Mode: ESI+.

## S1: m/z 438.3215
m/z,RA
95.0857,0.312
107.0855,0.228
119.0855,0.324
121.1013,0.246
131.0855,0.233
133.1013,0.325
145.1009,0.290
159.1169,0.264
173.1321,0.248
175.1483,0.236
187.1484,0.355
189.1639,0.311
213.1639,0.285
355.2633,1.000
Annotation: Best ion formula, uncertain: C25H44NO5+. Estimated probability 0.85. tR 5.0 min.

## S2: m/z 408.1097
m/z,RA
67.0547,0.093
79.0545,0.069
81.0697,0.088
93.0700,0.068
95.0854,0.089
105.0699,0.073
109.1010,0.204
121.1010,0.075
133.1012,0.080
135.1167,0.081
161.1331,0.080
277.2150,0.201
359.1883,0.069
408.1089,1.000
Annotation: Ion C18H19N5NaO3S+, likely [M+Na]+ of C18H19N5O3S; structure open. Class: Benzene and substituted derivatives. Another ion of the same compound would help confirm this. Estimated probability 0.93. tR 5.2 min.

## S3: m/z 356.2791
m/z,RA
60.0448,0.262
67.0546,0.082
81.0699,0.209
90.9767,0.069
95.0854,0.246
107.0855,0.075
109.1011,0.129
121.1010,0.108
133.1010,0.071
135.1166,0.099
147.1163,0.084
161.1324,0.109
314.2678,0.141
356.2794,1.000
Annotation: The ion is C20H38NO4+. Estimated probability 1.00. tR 5.4 min.

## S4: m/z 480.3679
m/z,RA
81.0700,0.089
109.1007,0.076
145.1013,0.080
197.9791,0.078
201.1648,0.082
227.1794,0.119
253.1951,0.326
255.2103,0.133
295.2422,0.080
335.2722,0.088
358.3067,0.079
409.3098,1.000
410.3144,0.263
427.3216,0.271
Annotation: Ion C28H50NO5+, likely [M+NH4]+ of C28H46O5; structure open. Estimated probability 0.92. tR 5.9 min.
Structure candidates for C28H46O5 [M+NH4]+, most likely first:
  30% CC(C=CC(C)C1CCC2C3C(O)CC4CC(O)CCC4(C)C3CC(O)C12C)C(C)C(=O)O
  11% CC(C)C(C=CC(C)C1CCC2C3C(O)CC4CC(O)CCC4(C)C3CC(O)C12C)C(=O)O
  10% Methyl-3,7,12-trihydroxycholest-24-ene-26-oate, COC(=O)C(C)=CCCC(C)C1CCC2C3C(O)CC4CC(O)CCC4(C)C3CC(O)C12C
  7% CC(=CCCC(C)C1CCC2C3C(O)CC4CC(O)CC(C)C4(C)C3CC(O)C12C)C(=O)O
  42% something else

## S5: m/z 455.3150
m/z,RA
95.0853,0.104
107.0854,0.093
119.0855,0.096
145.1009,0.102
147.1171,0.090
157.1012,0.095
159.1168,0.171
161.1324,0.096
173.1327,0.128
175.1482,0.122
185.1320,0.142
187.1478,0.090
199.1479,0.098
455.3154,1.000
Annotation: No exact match. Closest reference: enoxolone, CC1(C(=O)O)CCC2(C)CCC3(C)C(=CC(=O)C4C5(C)CCC(O)C(C)(C)C5CCC43C)C2C1 ([M+H-H2O]+ 453.3363), shifted by +1.9793 (+O -CH2). That gives C29H43O4+. The link is tentative. tR 6.3 min.

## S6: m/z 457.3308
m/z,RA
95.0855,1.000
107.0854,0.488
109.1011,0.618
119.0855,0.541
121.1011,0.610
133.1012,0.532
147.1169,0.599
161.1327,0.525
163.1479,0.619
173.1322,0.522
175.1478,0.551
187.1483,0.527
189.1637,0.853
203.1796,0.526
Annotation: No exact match. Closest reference: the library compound, CC(=CCCC(C)C1CCC2(C)C3=CCC4C(C)(C)C(=O)CCC4(C)C3CCC12C)C(=O)O ([M+H]+ 455.3520), shifted by +1.9793 (+O -CH2). So [M+H]+ of C29H44O4. The scaffold is a hypothesis. tR 5.5 min.

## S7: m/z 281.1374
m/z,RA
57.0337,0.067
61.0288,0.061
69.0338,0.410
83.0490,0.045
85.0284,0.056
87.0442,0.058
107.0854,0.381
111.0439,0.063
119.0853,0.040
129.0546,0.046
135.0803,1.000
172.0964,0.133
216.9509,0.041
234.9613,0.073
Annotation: The ion is C15H21O5+. Estimated probability 1.00. tR 5.5 min.
Structure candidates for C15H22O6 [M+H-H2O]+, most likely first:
  27% Cc1ccc(C2OC(CO)C(O)C(C(O)CO)O2)cc1C
  9% Cc1ccc(C2OCC(O)C(C(O)C(O)CO)O2)cc1C
  7% Cc1ccc(C2OCC(O)C(C(O)C(O)CO)O2)c(C)c1
  57% something else

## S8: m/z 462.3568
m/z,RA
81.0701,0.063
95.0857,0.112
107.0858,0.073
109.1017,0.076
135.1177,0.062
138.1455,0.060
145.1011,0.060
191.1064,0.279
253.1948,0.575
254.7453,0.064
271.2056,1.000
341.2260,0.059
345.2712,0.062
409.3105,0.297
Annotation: Ion C28H48NO4+, likely [M+NH4]+ of C28H44O4; structure open. Estimated probability 0.98. tR 5.1 min.

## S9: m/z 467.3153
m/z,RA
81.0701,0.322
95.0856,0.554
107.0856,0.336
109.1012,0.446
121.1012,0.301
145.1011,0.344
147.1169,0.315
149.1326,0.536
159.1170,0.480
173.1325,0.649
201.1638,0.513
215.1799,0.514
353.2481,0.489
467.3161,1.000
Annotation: The ion is C30H43O4+. Estimated probability 0.99. tR 4.7 min.

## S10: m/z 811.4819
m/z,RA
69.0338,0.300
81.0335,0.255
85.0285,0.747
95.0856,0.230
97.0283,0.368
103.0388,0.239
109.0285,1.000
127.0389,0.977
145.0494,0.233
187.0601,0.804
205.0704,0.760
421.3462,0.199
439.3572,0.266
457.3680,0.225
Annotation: Ion C43H71O14+, likely [M+H]+ of C43H70O14; structure open. Class: Prenol lipids. Estimated probability 0.97. tR 5.3 min.

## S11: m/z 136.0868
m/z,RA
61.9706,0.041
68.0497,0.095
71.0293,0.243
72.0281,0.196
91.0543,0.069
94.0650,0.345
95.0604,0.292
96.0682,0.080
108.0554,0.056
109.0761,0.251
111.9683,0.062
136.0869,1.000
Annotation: The ion is C7H10N3+. Estimated probability 1.00. tR 7.5 min.

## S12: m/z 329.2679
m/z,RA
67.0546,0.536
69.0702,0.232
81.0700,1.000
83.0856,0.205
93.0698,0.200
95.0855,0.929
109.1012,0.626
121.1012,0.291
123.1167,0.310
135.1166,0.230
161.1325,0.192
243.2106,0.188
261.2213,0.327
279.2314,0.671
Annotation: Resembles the [M+H]+ spectrum of FA 18:1;O2 (m/z 315.2530); the precursor differs by +CH2. That gives C19H36O4 ([M+H]+). Likely change: one more CH2 (methylated form or homolog). Treat the relationship as a lead only. tR 6.2 min.

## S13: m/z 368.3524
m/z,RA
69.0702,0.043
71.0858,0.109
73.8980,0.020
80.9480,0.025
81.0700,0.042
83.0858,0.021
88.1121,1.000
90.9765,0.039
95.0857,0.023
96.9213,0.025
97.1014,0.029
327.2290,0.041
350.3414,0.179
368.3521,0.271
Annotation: Ion C23H46NO2+, likely [M+H]+ of C23H45NO2; structure open. Estimated probability 0.91. tR 7.2 min.

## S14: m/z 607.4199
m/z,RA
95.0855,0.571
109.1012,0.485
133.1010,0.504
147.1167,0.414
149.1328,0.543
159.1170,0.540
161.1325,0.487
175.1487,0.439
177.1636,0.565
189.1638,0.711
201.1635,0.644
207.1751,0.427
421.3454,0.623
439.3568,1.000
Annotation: Ion C35H59O8+, likely [M+H]+ of C35H58O8; structure open. Class: Prenol lipids. Estimated probability 0.96. tR 5.3 min.
Structure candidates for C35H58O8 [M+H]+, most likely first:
  13% CC1(C)CC2C3=CCC4C5(C)CCC(O)C(C)(CO)C5CCC4(C)C3(C)CCC2(C)C(OC2OCC(O)C(O)C2O)C1O
  5% CC1(C)CC2C3=CCC4C5(C)CCC(O)C(C)(CO)C5CCC4(C)C3(C)CCC2(C)C(O)C1OC1OCC(O)C(O)C1O
  82% something else

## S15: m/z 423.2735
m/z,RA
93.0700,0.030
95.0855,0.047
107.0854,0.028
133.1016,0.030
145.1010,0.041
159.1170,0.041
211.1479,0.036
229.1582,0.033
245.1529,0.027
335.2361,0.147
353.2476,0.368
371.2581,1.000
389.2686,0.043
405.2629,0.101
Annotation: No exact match. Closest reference: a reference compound, CC(CCC(=O)OCC=CCO)C1CCC2C3C(=O)C(O)C4CC(O)CCC4(C)C3CCC12C ([M+H]+ 477.3211), shifted by -54.0470 (-C4H6). So [M+H]+ of C24H38O6. Treat the relationship as a lead only. tR 4.9 min.

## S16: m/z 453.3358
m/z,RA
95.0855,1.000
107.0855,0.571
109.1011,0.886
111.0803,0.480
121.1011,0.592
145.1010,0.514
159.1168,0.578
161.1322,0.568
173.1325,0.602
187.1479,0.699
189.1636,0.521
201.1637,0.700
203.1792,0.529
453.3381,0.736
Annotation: The ion is C30H45O3+. Class: Prenol lipids. Estimated probability 1.00. tR 5.4 min.

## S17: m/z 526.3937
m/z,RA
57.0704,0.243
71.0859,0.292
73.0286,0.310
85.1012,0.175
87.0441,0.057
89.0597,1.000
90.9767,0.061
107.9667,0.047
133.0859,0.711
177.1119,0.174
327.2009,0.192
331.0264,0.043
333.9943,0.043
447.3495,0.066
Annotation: Ion C26H56NO9+, likely [M+NH4]+ of C26H52O9; structure open. Estimated probability 0.95. tR 7.2 min.
Structure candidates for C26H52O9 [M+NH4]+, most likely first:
  9% CCCCCCCCCCCOCCOCCOCCOCCOCCOCCOCCOC=O (in silico)
  6% CCCCCCCCCCCC(=O)OCCOCCOCCOCCOCCOCCOCCO
  85% something else

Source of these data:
Source: Mus musculus
Acquired on: Q Exactive
Preparation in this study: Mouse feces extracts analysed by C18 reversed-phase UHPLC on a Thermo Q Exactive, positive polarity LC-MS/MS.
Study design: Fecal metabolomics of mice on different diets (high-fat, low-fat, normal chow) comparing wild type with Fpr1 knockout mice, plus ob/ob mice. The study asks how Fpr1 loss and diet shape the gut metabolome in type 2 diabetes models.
Genotype: Fpr1 knockout
Medium: normal chow diet
Material: feces
Data set: SEED - Fpr1
Tags: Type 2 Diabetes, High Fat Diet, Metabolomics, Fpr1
